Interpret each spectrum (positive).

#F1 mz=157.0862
69.0703	283	C5H9+
93.0700	182	C7H9+
97.0286	344	C5H5O2+
97.0649	999	C6H9O+
99.0442	189	C5H7O2+
111.0443	185	C6H7O2+
111.0807	847	C7H11O+
115.0755	287	C6H11O2+
125.0235	252
139.0756	529	C8H11O2+
ID: Ion formula C8H13O3+; adduct and structure open. tR 23 s.

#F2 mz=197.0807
91.0544	140	C7H7+
109.0650	344	C7H9O+
119.0493	143	C8H7O+
133.0287	139	C8H5O2+
137.0599	999	C8H9O2+
147.0440	226	C9H7O2+
151.0391	195	C8H7O3+
165.0550	275	C9H9O3+
179.0700	137	C10H11O3+
197.0796	291	C10H13O4+ (precursor)
ID: Ion formula C10H13O4+; adduct and structure open. tR 23 s.

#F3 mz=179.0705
69.0340	41	C4H5O+
87.0443	53	C4H7O2+
91.0545	89	C7H7+
97.0285	117	C5H5O2+
119.0493	519	C8H7O+
137.0593	53	C8H9O2+
147.0443	999	C9H7O2+
151.0755	57	C9H11O2+
161.0600	48	C10H9O2+
179.0697	183	C10H11O3+ (precursor)
ID: Ion formula C10H11O3+; adduct and structure open. tR 24 s.

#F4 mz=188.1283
59.0497	89	C3H7O+
73.0525	194
74.0604	136	C3H8NO+
86.0603	84	C4H8NO+
86.0966	228	C5H12N+
99.0441	147	C5H7O2+
110.0967	91	C7H12N+
142.1228	999	C8H16NO+
160.1333	91	C8H18NO2+
188.1281	140	C9H18NO3+ (precursor)
ID: Ion formula C9H18NO3+; adduct and structure open. Class: Carboxylic acids and derivatives. tR 24 s.

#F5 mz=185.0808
85.0650	852	C5H9O+
95.0492	446	C6H7O+
97.0650	501	C6H9O+
99.0442	637	C5H7O2+
109.0649	614	C7H9O+
113.0599	445	C6H9O2+
121.0651	451	C8H9O+
125.0600	596	C7H9O2+
139.0755	441	C8H11O2+
141.0547	999	C7H9O3+
ID: Ion formula C9H13O4+; adduct and structure open. tR 25 s.

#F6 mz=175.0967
69.0703	336	C5H9+
97.0650	970	C6H9O+
99.0442	480	C5H7O2+
101.0598	285	C5H9O2+
111.0806	809	C7H11O+
115.0755	873	C6H11O2+
129.0548	326	C6H9O3+
129.0912	239	C7H13O2+
139.0755	999	C8H11O2+
157.0862	422	C8H13O3+
ID: Best formula C8H14O4 as [M+H]+; not identified further. tR 25 s.

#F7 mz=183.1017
95.0493	999	C6H7O+
95.0857	352	C7H11+
109.0648	222	C7H9O+
111.0806	262	C7H11O+
123.0442	714	C7H7O2+
123.0804	518
125.0599	304	C7H9O2+
137.0962	215	C9H13O+
165.0914	400	C10H13O2+
183.1010	246	C10H15O3+ (precursor)
ID: Ion formula C10H15O3+; adduct and structure open. tR 26 s.

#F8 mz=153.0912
79.0547	86	C6H7+
93.0700	107	C7H9+
95.0493	999	C6H7O+
97.0649	69	C6H9O+
107.0859	83	C8H11+
109.0650	175	C7H9O+
111.0442	206	C6H7O2+
111.0806	422	C7H11O+
125.0600	193	C7H9O2+
153.0911	111	C9H13O2+ (precursor)
ID: Ion formula C9H13O2+; adduct and structure open. tR 26 s.

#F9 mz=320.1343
70.0654	46
81.0342	32
85.0287	307	C4H5O2+
86.0966	47
97.0286	74	C5H5O2+
109.0286	592	C6H5O2+
127.0389	83	C6H7O3+
141.0548	999	C7H9O3+
145.0500	107	C6H9O4+
173.1292	41
ID: Ion formula C13H22NO8+; adduct and structure open. Class: Organooxygen compounds. tR 28 s.

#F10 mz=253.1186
69.0703	71	C5H9+
70.0657	83	C4H8N+
73.0652	80	C4H9O+
78.0408	70
97.0648	184	C6H9O+
121.0400	70	C6H5N2O+
123.0442	87	C7H7O2+
139.0504	644	C6H7N2O2+
150.0918	51	C9H12NO+
253.1188	999	C12H17N2O4+ (precursor)
ID: Ion C12H17N2O4+, likely [M+H]+ of C12H16N2O4; structure open. tR 29 s.

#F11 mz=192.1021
97.0650	34	C6H9O+
99.0440	80	C5H7O2+
129.0546	35
139.0755	55	C8H11O2+
148.0758	28	C9H10NO+
149.0837	300	C9H11NO+•
157.0864	123
174.0919	26	C11H12NO+
177.0789	29
192.1020	999	C11H14NO2+ (precursor)
ID: Ion formula C11H14NO2+; adduct and structure open. tR 32 s.

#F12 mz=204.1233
81.0702	372	C6H9+
95.0858	68	C7H11+
99.0805	118	C6H11O+
109.0650	262	C7H9O+
123.0805	135
127.0755	238	C7H11O2+
141.0912	999	C8H13O2+
151.0755	167	C9H11O2+
169.0861	683	C9H13O3+
187.0966	278	C9H15O4+
ID: Ion formula C9H18NO4+; adduct and structure open. tR 33 s.

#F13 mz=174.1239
60.0450	89	C2H6NO+
86.0602	104	C4H8NO+
87.0443	737	C4H7O2+
99.0442	84	C5H7O2+
100.0508	172	C3H6N3O+
115.0756	999	C6H11O2+
128.0812	146	C5H10N3O+
156.1022	101
157.0503	221
174.1243	708	C7H16N3O2+ (precursor)
ID: Ion C7H16N3O2+, likely [M+H]+ of C7H15N3O2; structure open. Class: Carboxylic acids and derivatives. tR 36 s.
Chance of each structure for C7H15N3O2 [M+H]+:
  ethyl 4-(diaminomethylideneamino)butanoate, CCOC(=O)CCCNC(=N)N (in silico): 17%
  not listed: 83%

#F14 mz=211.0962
95.0492	99	C6H7O+
99.0441	114	C5H7O2+
109.0648	83	C7H9O+
123.0439	94	C7H7O2+
149.0599	205	C9H9O2+
151.0754	82	C9H11O2+
167.0704	999	C9H11O3+
181.0860	178	C10H13O3+
193.0863	93	C11H13O3+
211.0941	300
ID: Best ion formula, uncertain: C11H15O4+. Another ion of the same compound would help confirm this. tR 38 s.

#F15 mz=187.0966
81.0701	680	C6H9+
95.0857	211	C7H11+
99.0806	497	C6H11O+
109.0650	397	C7H9O+
123.0806	355
126.0914	178
127.0755	352	C7H11O2+
141.0912	999	C8H13O2+
151.0756	144	C9H11O2+
169.0862	221	C9H13O3+
ID: Ion C9H15O4+, likely [M+H]+ of C9H14O4; structure open. tR 40 s.

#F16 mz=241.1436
78.0447	449
93.0701	399	C7H9+
95.0492	645	C6H7O+
99.0444	999	C5H7O2+
109.0651	609	C7H9O+
135.0808	454	C9H11O+
167.0700	424	C9H11O3+
181.0865	433	C10H13O3+
223.0962	470
223.1327	606	C13H19O3+
ID: Ion C13H21O4+, likely [M+H]+ of C13H20O4; structure open. tR 40 s.

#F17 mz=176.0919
71.0498	115	C4H7O+
78.0472	101	C6H6+•
95.0494	92	C6H7O+
97.0653	49	C6H9O+
99.0444	80	C5H7O2+
113.0598	589	C6H9O2+
123.0447	62	C7H7O2+
141.0547	999	C7H9O3+
141.0917	88
159.0654	366	C7H11O4+
ID: Ion C7H14NO4+, likely [M+NH4]+ of C7H10O4; structure open. tR 41 s.

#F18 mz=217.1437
71.0497	489	C4H7O+
93.0700	305	C7H9+
95.0492	372	C6H7O+
97.0648	198	C6H9O+
111.0806	999	C7H11O+
125.0961	172	C8H13O+
135.0808	296	C9H11O+
139.0754	207	C8H11O2+
153.0909	228	C9H13O2+
181.0862	166
ID: Ion C11H21O4+, likely [M+H]+ of C11H20O4; structure open. tR 42 s.
Chance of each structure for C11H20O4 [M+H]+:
  Undecanedioic acid, O=C(O)CCCCCCCCCC(=O)O: 12%
  not listed: 88%

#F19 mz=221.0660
78.0520	66
105.0184	127	C3H5O4+
111.0443	96	C6H7O2+
115.0392	67	C5H7O3+
129.0184	330	C5H5O4+
129.0548	121	C6H9O3+
133.0497	293	C5H9O4+
139.0029	150
157.0141	132	C6H5O5+
157.0499	999	C7H9O4+
ID: Ion C8H13O7+, likely [M+H]+ of C8H12O7; structure open. Class: Carboxylic acids and derivatives. tR 44 s.
Chance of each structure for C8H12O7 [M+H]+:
  2-(2-ethoxy-2-oxoethyl)-2-hydroxybutanedioic acid, CCOC(=O)CC(O)(CC(=O)O)C(=O)O: 7%
  2-ethoxypropane-1,2,3-tricarboxylic acid, CCOC(CC(=O)O)(CC(=O)O)C(=O)O: 3%
  3-ethoxycarbonyl-3-hydroxypentanedioic acid, CCOC(=O)C(O)(CC(=O)O)CC(=O)O: 3%
  not listed: 87%

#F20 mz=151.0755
81.0703	332	C6H9+
91.0543	295	C7H7+
93.0699	233	C7H9+
95.0857	616	C7H11+
105.0701	582	C8H9+
109.0649	999	C7H9O+
123.0807	721
128.0196	223
133.0652	280	C9H9O+
151.0758	629	C9H11O2+ (precursor)
ID: Ion formula C9H11O2+; adduct and structure open. tR 46 s.

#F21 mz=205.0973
118.0653	81	C8H8N+
132.0810	52	C9H10N+
141.0913	16
142.0944	21
144.0810	146	C10H10N+
146.0602	879	C9H8NO+
159.0918	72	C10H11N2+
170.0608	39	C11H8NO+
170.0892	18
188.0708	999	C11H10NO2+
ID: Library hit: Tryptophan; C11H12N2O2; [M+H]+; NC(Cc1c[nH]c2ccccc12)C(=O)O. Alternative with the same formula: O=C(O)CNCc1c[nH]c2ccccc12. Class: Indoles and derivatives. tR 48 s.

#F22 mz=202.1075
86.0600	116
99.0440	147	C5H7O2+
113.0600	166	C6H9O2+
121.0650	191	C8H9O+
125.0600	999	C7H9O2+
139.0754	166	C8H11O2+
149.0594	252	C9H9O2+
167.0704	620	C9H11O3+
185.0811	847	C9H13O4+
202.1082	145	C9H16NO4+ (precursor)
ID: Ion formula C9H16NO4+; adduct and structure open. tR 49 s.

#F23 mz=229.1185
72.0812	948	C4H10N+
84.0446	748	C4H6NO+
86.0966	191	C5H12N+
99.0442	141	C5H7O2+
116.0709	353	C5H10NO2+
118.0864	665	C5H12NO2+
133.1013	324
175.1123	244
183.1133	999	C9H15N2O2+
193.1232	182
ID: Ion C10H17N2O4+, likely [M+H]+ of C10H16N2O4; structure open. Class: Carboxylic acids and derivatives. tR 54 s.

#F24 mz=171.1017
71.0495	440	C4H7O+
79.0545	483	C6H7+
97.0649	456	C6H9O+
107.0493	803	C7H7O+
107.0857	825	C8H11+
109.0649	999	C7H9O+
125.0599	697	C7H9O2+
125.0962	526	C8H13O+
153.0549	684
153.0913	664	C9H13O2+
ID: Ion C9H15O3+, likely [M+H]+ of C9H14O3; structure open. tR 55 s.

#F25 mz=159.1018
55.0184	33
79.0544	15
81.0701	221	C6H9+
95.0856	138	C7H11+
97.0649	999	C6H9O+
99.0806	203	C6H11O+
113.0963	73	C7H13O+
123.0805	99
128.9510	19
141.0912	440	C8H13O2+
ID: Ion C8H15O3+, likely [M+H]+ of C8H14O3; structure open. tR 56 s.

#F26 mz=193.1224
78.0574	124
93.0701	140	C7H9+
105.0702	281	C8H9+
133.0649	117	C9H9O+
133.1013	999	C10H13+
135.0803	194	C9H11O+
147.0804	108	C10H11O+
161.0599	113
175.1119	178	C12H15O+
193.1224	163	C12H17O2+ (precursor)
ID: Ion formula C12H17O2+; adduct and structure open. tR 56 s.
Chance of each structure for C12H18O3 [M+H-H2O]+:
  Jasmonic acid, CCC=CCC1C(=O)CCC1CC(=O)O: 10%
  not listed: 90%

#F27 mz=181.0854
93.0700	275	C7H9+
95.0493	214	C6H7O+
99.0441	156	C5H7O2+
107.0857	112	C8H11+
121.0649	228	C8H9O+
123.0442	200	C7H7O2+
135.0806	280	C9H11O+
141.0545	133	C7H9O3+
163.0756	190	C10H11O2+
181.0857	999	C10H13O3+ (precursor)
ID: Ion formula C10H13O3+; adduct and structure open. tR 57 s.

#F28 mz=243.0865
123.0442	138	C7H7O2+
137.0600	153	C8H9O2+
140.0469	667	C7H8O3+•
155.0705	999	C8H11O3+
165.0550	179	C9H9O3+
181.0498	614	C9H9O4+
193.0496	259	C10H9O4+
207.0654	277	C11H11O4+
225.0764	204	C11H13O5+
243.0856	148	C11H15O6+ (precursor)
ID: Ion C11H15O6+, likely [M+H]+ of C11H14O6; structure open. Class: Organooxygen compounds. tR 58 s.
Chance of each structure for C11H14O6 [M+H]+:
  2,3-dihydroxy-1-(4-hydroxy-3,5-dimethoxyphenyl)propan-1-one, COc1cc(C(=O)C(O)CO)cc(OC)c1O: 48%
  methyl 2-hydroxy-2-(4-hydroxy-3,5-dimethoxyphenyl)acetate, COC(=O)C(O)c1cc(OC)c(O)c(OC)c1: 4%
  not listed: 48%

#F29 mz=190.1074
81.0700	122	C6H9+
93.0701	37
99.0441	24
109.0649	194	C7H9O+
111.0440	98	C6H7O2+
127.0756	172	C7H11O2+
137.0598	999	C8H9O2+
155.0704	440	C8H11O3+
155.1063	32
173.0810	922	C8H13O4+
ID: Ion formula C8H16NO4+; adduct and structure open. tR 63 s.

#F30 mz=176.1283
72.8807	16
81.0701	147	C6H9+
85.0286	32
95.0856	145	C7H11+
97.0649	214	C6H9O+
123.0805	352
125.0029	29
141.0911	999	C8H13O2+
159.1016	34
ID: Ion C8H18NO3+, likely [M+NH4]+ of C8H14O3; structure open. tR 66 s.

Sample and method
Species: Homo sapiens
MS platform: Q Exactive
Material: skin swab
Project: Pharm vs Control Skin study
